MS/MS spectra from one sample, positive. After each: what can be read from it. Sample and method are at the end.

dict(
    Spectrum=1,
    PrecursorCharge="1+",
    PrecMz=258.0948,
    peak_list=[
    (258.0942,1000,"C9H17NNaO6+ precursor"),
    (240.0855,40),
    (212.1045,17),
    (194.0807,32),
    (190.0492,16),
    (184.0729,20),
    (175.1181,20),
    (175.0440,17),
    (169.0971,54),
    (166.0860,22,"C9H12NO2+ loss of H5NaO4"),
    (142.0319,28),
    (141.1018,63),
    (141.0660,40),
    (129.1020,28),
    (126.0912,17),
    (125.0709,39),
    (124.9998,34),
    (116.0707,18,"C5H10NO2+"),
    (104.1073,285,"C5H14NO+"),
    (100.0759,31,"C5H10NO+"),
    (86.0969,37,"C5H12N+"),
    (85.0289,19,"C4H5O2+"),
    (84.0813,74,"C5H10N+"),
    (84.0448,41,"C4H6NO+"),
    (72.0814,73,"C4H10N+"),
    (71.0691,18),
    (70.0658,426,"C4H8N+"),
    (69.0340,21,"C4H5O+")
]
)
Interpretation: Composition C9H17NNaO6+; not identified further. This ion alone may not settle the call. Elutes at 0.3 min.

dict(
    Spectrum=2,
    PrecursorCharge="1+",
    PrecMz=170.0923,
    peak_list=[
    (170.0923,1000,"C7H12N3O2+ precursor"),
    (152.0704,43),
    (142.0974,335,"C6H12N3O+ loss of CO"),
    (128.0706,36,"C6H10NO2+ loss of CH2N2"),
    (100.0760,826,"C5H10NO+ loss of C2H2N2O"),
    (82.0656,27)
]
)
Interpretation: Composition C7H12N3O2+; not identified further. Possibly formed in the source. Elutes at 0.4 min.

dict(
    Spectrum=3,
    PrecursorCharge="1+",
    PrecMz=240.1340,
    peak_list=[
    (240.1335,1000,"C11H18N3O3+ precursor"),
    (225.0928,83),
    (224.0905,314),
    (222.0760,65),
    (220.0683,198),
    (196.1440,191,"C10H18N3O+ loss of CO2"),
    (195.1121,78,"C10H15N2O2+ loss of CH3NO"),
    (194.0812,246,"C10H12NO3+ loss of CH6N2"),
    (181.0969,76,"C9H13N2O2+ loss of C2H5NO"),
    (180.0648,64,"C9H10NO3+ loss of C2H8N2"),
    (179.0563,148),
    (170.0923,298,"C7H12N3O2+ loss of C4H6O"),
    (153.0657,172,"C7H9N2O2+ loss of C4H9NO"),
    (150.0547,95,"C8H8NO2+ loss of C3H10N2O"),
    (140.0706,199,"C7H10NO2+"),
    (140.0342,320,"C6H6NO3+"),
    (136.0757,96,"C8H10NO+"),
    (129.1026,83,"C6H13N2O+"),
    (126.1025,302,"C6H12N3+"),
    (110.0603,98,"C6H8NO+"),
    (109.0763,883,"C6H9N2+"),
    (101.0599,224,"C5H9O2+"),
    (97.0287,85,"C5H5O2+"),
    (96.0686,109),
    (84.0812,148,"C5H10N+"),
    (83.0494,87,"C5H7O+"),
    (72.0814,97,"C4H10N+"),
    (55.0551,117,"C4H7+")
]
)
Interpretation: C11H18N3O3+; most likely C11H17N3O3 as [M+H]+. No structure assigned. Likely class: Carboxylic acids and derivatives. Elutes at 0.4 min.
Ranked candidates for C11H17N3O3 [M+H]+: CCCC(=O)NC(Cc1cncn1C)C(=O)O (in silico) (0.21) | not listed (0.79)

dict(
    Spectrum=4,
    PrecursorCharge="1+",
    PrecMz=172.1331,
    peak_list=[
    (172.1329,1000,"C9H18NO2+ precursor"),
    (154.1224,172,"C9H16NO+ loss of H2O"),
    (154.0862,17),
    (111.0998,13),
    (111.0806,46,"C7H11O+ loss of C2H7NO"),
    (110.0966,323,"C7H12N+ loss of C2H6O2"),
    (109.1014,12),
    (100.0760,41,"C5H10NO+ loss of C4H8O"),
    (95.0859,14,"C7H11+ loss of C2H7NO2"),
    (83.0496,46,"C5H7O+ loss of C4H11NO"),
    (72.0813,10),
    (70.0657,12)
]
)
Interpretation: Composition C9H18NO2+; not identified further. Elutes at 0.4 min.

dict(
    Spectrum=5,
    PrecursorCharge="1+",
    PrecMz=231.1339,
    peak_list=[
    (231.1327,285,"C10H19N2O4+ precursor"),
    (213.1228,151,"C10H17N2O3+ loss of H2O"),
    (195.1126,150,"C10H15N2O2+ loss of 2 H2O"),
    (188.1032,44),
    (153.0909,377,"C9H13O2+ loss of CH6N2O2"),
    (152.1069,66,"C9H14NO+ loss of CH5NO3"),
    (135.0803,67,"C9H11O+ loss of CH8N2O3"),
    (129.1023,44,"C6H13N2O+"),
    (129.0910,82,"C7H13O2+"),
    (127.0327,42),
    (116.0707,51,"C5H10NO2+"),
    (114.0913,42,"C6H12NO+"),
    (111.0806,40),
    (109.0650,61,"C7H9O+"),
    (107.0858,62,"C8H11+"),
    (100.0761,206,"C5H10NO+"),
    (99.0556,367,"C4H7N2O+"),
    (97.0399,39),
    (97.0288,151,"C5H5O2+"),
    (93.0702,70,"C7H9+"),
    (85.0401,1000,"C3H5N2O+"),
    (84.0814,74,"C5H10N+"),
    (83.0859,46,"C6H11+"),
    (81.0705,38),
    (72.0814,53,"C4H10N+"),
    (70.0658,74,"C4H8N+"),
    (69.0704,122,"C5H9+"),
    (61.0404,43)
]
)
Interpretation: C10H19N2O4+; most likely C10H18N2O4 as [M+H]+. No structure assigned. Elutes at 0.4 min.

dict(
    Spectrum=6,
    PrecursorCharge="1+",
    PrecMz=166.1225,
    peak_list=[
    (166.1225,1000,"C10H16NO+ precursor"),
    (149.0594,6),
    (148.1121,6,"C10H14N+ loss of H2O"),
    (148.0389,43),
    (147.0440,8),
    (138.0548,6),
    (137.0592,5),
    (129.0546,5),
    (124.0476,13),
    (123.0918,40),
    (123.0441,40),
    (122.0965,153,"C8H12N+ loss of C2H4O"),
    (121.0649,16,"C8H9O+ loss of C2H7N"),
    (121.0283,6),
    (120.0810,8,"C8H10N+ loss of C2H6O"),
    (120.0526,7),
    (119.0492,15),
    (111.0443,7),
    (107.0732,8),
    (107.0494,7,"C7H7O+ loss of C3H9N"),
    (95.0495,17,"C6H7O+ loss of C4H9N"),
    (93.0702,8,"C7H9+ loss of C3H7NO"),
    (91.0547,9,"C7H7+ loss of C3H9NO"),
    (85.0288,5),
    (83.0495,7,"C5H7O+ loss of C5H9N"),
    (69.0342,15,"C4H5O+ loss of C6H11N"),
    (57.0342,7,"C3H5O+")
]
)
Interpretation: Composition C10H16NO+; not identified further. Elutes at 0.4 min.

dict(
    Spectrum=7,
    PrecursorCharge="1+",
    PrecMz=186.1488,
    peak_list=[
    (186.1487,1000,"C10H20NO2+ precursor"),
    (168.1381,106,"C10H18NO+ loss of H2O"),
    (168.0654,5),
    (144.0654,21),
    (140.1070,7,"C8H14NO+ loss of C2H6O"),
    (140.0703,17),
    (139.1231,6),
    (138.0548,38),
    (126.0549,15),
    (124.1121,165,"C8H14N+ loss of C2H6O2"),
    (112.0761,5),
    (111.0808,7,"C7H11O+ loss of C3H9NO"),
    (98.0604,9,"C5H8NO+ loss of C5H12O"),
    (96.0447,6),
    (86.0969,16,"C5H12N+"),
    (84.0812,10,"C5H10N+"),
    (84.0450,6),
    (83.0496,16,"C5H7O+"),
    (70.0657,15,"C4H8N+"),
    (67.0549,7,"C5H7+")
]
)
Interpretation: Composition C10H20NO2+; not identified further. Elutes at 0.5 min.

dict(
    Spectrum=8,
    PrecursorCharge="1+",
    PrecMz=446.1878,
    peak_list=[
    (446.1868,517,"C17H28N5O9+ precursor"),
    (387.1449,39),
    (331.1244,140,"C12H19N4O7+"),
    (305.9103,42),
    (273.1763,47),
    (272.1712,1000,"C11H22N5O3+"),
    (255.1447,101),
    (240.1362,42),
    (235.0694,40),
    (234.1077,97,"C8H16N3O5+"),
    (213.1236,112,"C10H17N2O3+"),
    (175.1191,335,"C6H15N4O2+"),
    (174.0397,62,"C6H8NO5+"),
    (158.0912,46),
    (157.1082,45,"C6H13N4O+"),
    (147.0764,73,"C5H11N2O3+"),
    (129.1023,122,"C6H13N2O+"),
    (116.0708,319,"C5H10NO2+"),
    (115.0864,41,"C5H11N2O+"),
    (112.9212,43),
    (112.0872,137,"C5H10N3+"),
    (95.0606,73,"C5H7N2+"),
    (86.0969,123,"C5H12N+"),
    (84.0812,122,"C5H10N+"),
    (82.9729,42),
    (72.0814,87,"C4H10N+"),
    (70.0658,468,"C4H8N+"),
    (60.0564,70)
]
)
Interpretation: C17H28N5O9+; most likely C17H27N5O9 as [M+H]+. No structure assigned. Likely class: Carboxylic acids and derivatives. Elutes at 0.5 min.

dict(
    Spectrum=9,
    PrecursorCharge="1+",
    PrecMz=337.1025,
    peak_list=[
    (337.1025,1000,"C15H17N2O7+ precursor"),
    (292.1010,50),
    (291.0971,618,"C14H15N2O5+ loss of CH2O2"),
    (262.0948,37),
    (245.0919,248,"C13H13N2O3+ loss of C2H4O4"),
    (216.0892,62,"C12H12N2O2+•"),
    (130.0863,24),
    (84.0813,54,"C5H10N+")
]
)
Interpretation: Ion formula probably C15H17N2O7+. Elutes at 0.5 min.

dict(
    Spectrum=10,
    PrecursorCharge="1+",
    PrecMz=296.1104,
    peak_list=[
    (296.1106,1000,"C12H19NNaO6+ precursor"),
    (294.1083,23),
    (235.0585,27,"C10H12NaO5+ loss of C2H7NO"),
    (209.8455,27),
    (166.0857,26,"C9H12NO2+"),
    (144.1716,24),
    (137.0941,38,"C7H14NaO+"),
    (124.0825,46),
    (123.0917,64),
    (123.0791,156,"C6H12NaO+"),
    (122.0716,52),
    (120.0808,113,"C8H10N+"),
    (116.0712,23,"C5H10NO2+"),
    (110.0715,28),
    (88.9861,24,"C2HO4+"),
    (86.0966,30,"C5H12N+"),
    (84.0812,108,"C5H10N+"),
    (73.0460,22),
    (70.0656,30,"C4H8N+"),
    (62.9461,22)
]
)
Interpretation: Composition C12H19NNaO6+; not identified further. This ion alone may not settle the call. Elutes at 0.6 min.

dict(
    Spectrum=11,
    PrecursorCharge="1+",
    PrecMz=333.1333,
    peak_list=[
    (306.8300,45),
    (298.1143,55),
    (297.1118,325,"C18H17O4+ loss of 2 H2O"),
    (285.1100,49),
    (279.1017,88,"C18H15O3+ loss of 3 H2O"),
    (192.8336,43),
    (187.0751,126,"C12H11O2+"),
    (175.0750,158,"C11H11O2+"),
    (173.0596,88,"C11H9O2+"),
    (161.0595,170,"C10H9O2+"),
    (159.0919,70),
    (149.0595,395,"C9H9O2+"),
    (137.0599,172,"C8H9O2+"),
    (136.0615,47),
    (124.0473,56),
    (123.0441,1000,"C7H7O2+"),
    (86.0969,173),
    (84.0809,46),
    (72.0814,41)
]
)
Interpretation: Ion C18H21O6+; neutral C18H20O6, RDBE 9; structure open. Elutes at 0.7 min.

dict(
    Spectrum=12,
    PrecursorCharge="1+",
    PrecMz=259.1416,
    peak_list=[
    (259.1413,1000,"C13H20N2NaO2+ precursor"),
    (200.1280,95,"C11H17N2Na+•"),
    (154.1224,57,"C9H16NO+"),
    (140.0675,79,"C5H11NNaO2+"),
    (137.8532,76),
    (130.0862,93,"C6H12NO2+"),
    (128.0819,109),
    (116.0701,65,"C5H10NO2+"),
    (107.0495,74,"C7H7O+"),
    (86.0966,69,"C5H12N+"),
    (84.0812,130,"C5H10N+")
]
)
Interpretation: C13H20N2NaO2+; most likely C13H20N2O2 as [M+Na]+. No structure assigned. This ion alone may not settle the call. Elutes at 0.8 min.

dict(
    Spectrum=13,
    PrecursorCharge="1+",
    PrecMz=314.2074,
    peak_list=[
    (314.2073,1000,"C15H28N3O4+ precursor"),
    (297.1117,112),
    (268.2019,293,"C14H26N3O2+ loss of CH2O2"),
    (253.1889,88),
    (174.0680,70),
    (156.0766,201,"C6H10N3O2+"),
    (137.0588,69,"C6H7N3O+•"),
    (123.0441,224,"C7H7O2+"),
    (112.0872,82,"C5H10N3+"),
    (110.0715,600,"C5H8N3+"),
    (86.0970,154,"C5H12N+"),
    (84.0812,72,"C5H10N+"),
    (52.9464,51)
]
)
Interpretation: Composition C15H28N3O4+; not identified further. Elutes at 1.0 min.

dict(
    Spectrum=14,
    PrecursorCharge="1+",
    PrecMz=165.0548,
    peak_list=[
    (165.0545,621,"C9H9O3+ precursor"),
    (147.0441,57,"C9H7O2+ loss of H2O"),
    (142.9665,54),
    (141.9780,116),
    (137.0962,165),
    (137.0596,1000,"C8H9O2+ loss of CO"),
    (136.0395,55),
    (123.0441,294,"C7H7O2+ loss of C2H2O"),
    (120.0811,93),
    (119.0857,123),
    (119.0492,95,"C8H7O+ loss of CH2O2"),
    (111.0444,55,"C6H7O2+ loss of C3H2O"),
    (109.0650,59,"C7H9O+ loss of C2O2"),
    (105.0706,64),
    (95.0493,69,"C6H7O+ loss of C3H2O2"),
    (93.0704,49,"C7H9+ loss of C2O3"),
    (91.0548,43,"C7H7+ loss of C2H2O3"),
    (71.0307,35)
]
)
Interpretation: Composition C9H9O3+; not identified further. Elutes at 1.1 min.

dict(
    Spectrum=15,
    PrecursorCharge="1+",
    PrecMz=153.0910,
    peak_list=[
    (153.0910,180,"C9H13O2+ precursor"),
    (141.9905,38),
    (135.0804,126,"C9H11O+ loss of H2O"),
    (125.0964,92,"C8H13O+ loss of CO"),
    (122.0239,95),
    (111.9687,56),
    (111.0808,243,"C7H11O+ loss of C2H2O"),
    (109.1013,72,"C8H13+ loss of CO2"),
    (109.0650,115,"C7H9O+ loss of C2H4O"),
    (108.0895,50),
    (107.0859,1000,"C8H11+ loss of CH2O2"),
    (107.0494,90,"C7H7O+ loss of C2H6O"),
    (94.0742,36),
    (93.0704,263,"C7H9+ loss of C2H4O2"),
    (91.0545,69,"C7H7+ loss of C2H6O2"),
    (83.0496,40,"C5H7O+ loss of C4H6O"),
    (81.0707,55,"C6H9+ loss of C3H4O2"),
    (79.0547,168,"C6H7+ loss of C3H6O2"),
    (70.9424,64),
    (69.0703,38),
    (67.0550,39),
    (57.0342,39),
    (56.9655,39),
    (55.0547,41,"C4H7+ loss of C5H6O2")
]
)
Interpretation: Composition C9H13O2+; not identified further. Elutes at 1.2 min.

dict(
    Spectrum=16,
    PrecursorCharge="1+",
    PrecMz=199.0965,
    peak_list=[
    (199.0967,186,"C10H15O4+ precursor"),
    (181.0856,343,"C10H13O3+ loss of H2O"),
    (176.9807,63),
    (169.0862,32),
    (163.0748,95,"C10H11O2+ loss of 2 H2O"),
    (153.0911,200,"C9H13O2+ loss of CH2O2"),
    (151.0750,56),
    (139.0755,60,"C8H11O2+ loss of C2H4O2"),
    (137.0962,71,"C9H13O+ loss of CH2O3"),
    (136.0840,40),
    (135.0805,1000,"C9H11O+ loss of CH2O2 + H2O"),
    (125.0960,114,"C8H13O+ loss of C2H2O3"),
    (123.0806,48,"C8H11O+ loss of C2H4O3"),
    (121.0652,105,"C8H9O+ loss of C2H6O3"),
    (111.0806,99,"C7H11O+ loss of C3H4O3"),
    (109.1014,67,"C8H13+ loss of C2H2O4"),
    (109.0651,198,"C7H9O+ loss of C3H6O3"),
    (107.0859,391,"C8H11+ loss of C2H4O4"),
    (97.1015,58,"C7H13+"),
    (95.0861,71,"C7H11+"),
    (93.0703,132,"C7H9+"),
    (91.0544,39,"C7H7+"),
    (81.0705,66,"C6H9+"),
    (79.0549,59,"C6H7+"),
    (74.0972,34),
    (67.0550,52,"C5H7+")
]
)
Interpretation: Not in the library, but it fragments like Hydroxyphenyllactic acid (O=C(O)C(O)Cc1ccc(O)cc1) offset by +16.0313 = +CH4. Ion C10H15O4+, neutral C10H14O4. The formula is firmer than the structure. Elutes at 1.2 min.

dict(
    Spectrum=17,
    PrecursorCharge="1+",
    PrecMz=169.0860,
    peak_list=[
    (169.0857,245,"C9H13O3+ precursor"),
    (151.0756,150,"C9H11O2+ loss of H2O"),
    (145.8540,55),
    (141.0547,1000,"C7H9O3+ loss of C2H4"),
    (126.0313,114,"C6H6O3+•"),
    (125.0601,133,"C7H9O2+ loss of C2H4O"),
    (123.0805,447,"C8H11O+ loss of CH2O2"),
    (109.0650,273,"C7H9O+ loss of C2H4O2"),
    (95.0859,102,"C7H11+ loss of C2H2O3"),
    (90.1283,65),
    (81.0705,76,"C6H9+ loss of C3H4O3"),
    (79.0545,56,"C6H7+ loss of C3H6O3"),
    (71.9109,60),
    (71.9067,57),
    (56.9656,83)
]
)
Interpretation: Composition C9H13O3+; not identified further. Elutes at 1.3 min.

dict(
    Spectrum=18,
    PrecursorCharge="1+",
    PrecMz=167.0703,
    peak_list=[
    (167.0698,393,"C9H11O3+ precursor"),
    (149.0968,66),
    (149.0598,120,"C9H9O2+ loss of H2O"),
    (149.0234,138),
    (140.0342,85),
    (139.0754,876,"C8H11O2+ loss of CO"),
    (125.0602,53,"C7H9O2+ loss of C2H2O"),
    (125.0235,151,"C6H5O3+ loss of C3H6"),
    (121.1013,267),
    (121.0648,142,"C8H9O+ loss of CH2O2"),
    (121.0287,1000,"C7H5O2+ loss of C2H6O"),
    (120.0809,130),
    (116.9662,70),
    (111.0810,69,"C7H11O+ loss of C2O2"),
    (111.0443,278,"C6H7O2+ loss of C3H4O"),
    (108.0208,63),
    (107.0859,147),
    (105.0704,71,"C8H9+ loss of CH2O3"),
    (102.9707,114),
    (93.0703,124,"C7H9+ loss of C2H2O3"),
    (84.9603,245),
    (82.9278,53),
    (79.0549,102,"C6H7+ loss of C3H4O3"),
    (65.0394,52,"C5H5+"),
    (59.0088,48)
]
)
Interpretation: Precursor ion composition C9H11O3+; no structure assigned. Elutes at 1.6 min.

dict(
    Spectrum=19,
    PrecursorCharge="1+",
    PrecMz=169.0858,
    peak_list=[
    (169.0864,427,"C9H13O3+ precursor"),
    (151.0757,146,"C9H11O2+ loss of H2O"),
    (138.0919,70),
    (137.0599,63,"C8H9O2+ loss of CH4O"),
    (127.0399,74),
    (125.0598,69,"C7H9O2+ loss of C2H4O"),
    (123.0807,343,"C8H11O+ loss of CH2O2"),
    (115.0390,70),
    (109.0650,1000,"C7H9O+ loss of C2H4O2"),
    (105.0703,174),
    (95.0859,220),
    (91.0547,84,"C7H7+ loss of C2H6O3"),
    (83.0499,63,"C5H7O+ loss of C4H6O2"),
    (81.0705,322,"C6H9+ loss of C3H4O3"),
    (79.0549,102,"C6H7+ loss of C3H6O3"),
    (67.0551,56,"C5H7+"),
    (56.9655,99),
    (55.0550,70,"C4H7+")
]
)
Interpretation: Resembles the [M+H-H2O]+ spectrum of Vanylglycol (COc1cc(C(O)CO)ccc1O, m/z 167.0703); the precursor differs by +H2. That gives C9H13O3+. The formula is firmer than the structure. Elutes at 2.1 min.

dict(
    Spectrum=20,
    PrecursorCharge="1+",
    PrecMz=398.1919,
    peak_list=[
    (398.1916,1000,"C18H28N3O7+ precursor"),
    (353.1895,59),
    (352.1864,790,"C17H26N3O5+ loss of CH2O2"),
    (334.1746,223),
    (317.1483,45),
    (316.1655,169,"C17H22N3O3+ loss of CH6O4"),
    (110.0715,83,"C5H8N3+"),
    (109.1332,29),
    (83.0607,31)
]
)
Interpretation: Ion formula probably C18H28N3O7+. Elutes at 2.2 min.

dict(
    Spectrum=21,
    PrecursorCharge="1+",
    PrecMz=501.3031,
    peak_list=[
    (483.2900,113),
    (355.2330,162,"C17H31N4O4+"),
    (337.2234,78),
    (261.1625,40),
    (260.1599,463,"C11H22N3O4+"),
    (242.1497,273,"C11H20N3O3+"),
    (225.1231,61,"C11H17N2O3+"),
    (224.1387,270,"C11H18N3O2+"),
    (214.1549,381,"C10H20N3O2+"),
    (197.1283,312,"C10H17N2O2+"),
    (196.1445,395,"C10H18N3O+"),
    (169.1337,58,"C9H17N2O+"),
    (147.0763,866,"C5H11N2O3+"),
    (141.0658,81,"C6H9N2O2+"),
    (130.0499,325,"C5H8NO3+"),
    (129.0661,106,"C5H9N2O2+"),
    (101.0717,64,"C4H9N2O+"),
    (86.0969,1000,"C5H12N+"),
    (84.0448,158,"C4H6NO+"),
    (83.0607,67,"C4H7N2+")
]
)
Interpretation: C22H41N6O7+; most likely C22H40N6O7 as [M+H]+. No structure assigned. Likely class: Polypeptides. Elutes at 2.3 min.
Ranked candidates for C22H40N6O7 [M+H]+: CC(C)CC(NC(=O)C(N)CCC(N)=O)C(=O)NC(CC(C)C)C(=O)NC(CCC(N)=O)C(=O)O (in silico) (0.11) | CCC(C)C(NC(=O)C(N)CCC(N)=O)C(=O)NC(CC(C)C)C(=O)NC(CCC(N)=O)C(=O)O (in silico) (0.04) | not listed (0.85)

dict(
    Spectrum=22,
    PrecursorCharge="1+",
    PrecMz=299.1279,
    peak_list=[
    (299.1264,855,"C18H19O4+ precursor"),
    (281.1151,38),
    (189.0901,60),
    (175.0751,459,"C11H11O2+"),
    (163.0749,132,"C10H11O2+"),
    (161.0592,46,"C10H9O2+"),
    (151.0752,84,"C9H11O2+"),
    (149.0595,264,"C9H9O2+"),
    (137.0598,99,"C8H9O2+"),
    (133.0644,32),
    (125.0593,39),
    (123.0441,1000,"C7H7O2+"),
    (110.0712,41),
    (84.0812,36)
]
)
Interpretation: Composition C18H19O4+; not identified further. Elutes at 2.5 min.

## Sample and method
Species: Rattus norvegicus
Acquired on: Q Exactive
Run details: latitude and longitude as deposited: 42.06 N, 87.67 W; time: time point 2; material: feces; treatment: prebiotic diet (GOS and polydextrose); method: C18 reverse phase, positive mode, Q Exactive; strain: Sprague Dawley; extract: methanol-water methanol-water (1:1)
Dataset: ONR Primary - Stool and Plasma
Tags: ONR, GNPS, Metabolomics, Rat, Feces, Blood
